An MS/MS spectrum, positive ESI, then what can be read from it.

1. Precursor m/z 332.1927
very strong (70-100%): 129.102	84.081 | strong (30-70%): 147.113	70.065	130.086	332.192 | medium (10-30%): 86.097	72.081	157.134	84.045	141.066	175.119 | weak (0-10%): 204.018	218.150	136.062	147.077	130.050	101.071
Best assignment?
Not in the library, but it fragments like glutaminylleucyllysine (CC(C)CC(NC(=O)C(N)CCC(N)=O)C(=O)NC(CCCCN)C(=O)O) offset by -56.0626 = -C4H8. Formula C13H25N5O5, [M+H]+. The link is tentative. Observed at 18 s.
Fragment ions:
  70.065 C4H8N+
  72.081 C4H10N+
  84.045 C4H6NO+
  84.081 C5H10N+
  86.097 C5H12N+
  101.071 C4H9N2O+
  130.050 C5H8NO3+
  130.086 C6H12NO2+
  141.066 C6H9N2O2+
  147.077 C5H11N2O3+
  147.113 C6H15N2O2+
  175.119 C6H15N4O2+
  332.192 C13H26N5O5+ (precursor)

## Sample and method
Sample origin: Mus musculus
Mass spectrometer: Q Exactive
Study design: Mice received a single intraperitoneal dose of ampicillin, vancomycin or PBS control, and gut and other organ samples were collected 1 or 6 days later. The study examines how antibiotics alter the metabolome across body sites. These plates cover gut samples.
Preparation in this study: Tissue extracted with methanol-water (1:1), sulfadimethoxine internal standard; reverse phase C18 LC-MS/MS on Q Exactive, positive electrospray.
Run details: method: reverse phase C18, positive ESI, Q Exactive; material: duodenum; extract: methanol-water (1:1)
Project: ABX 3D Mouse Plates 1-16
Tags: 3DMouse
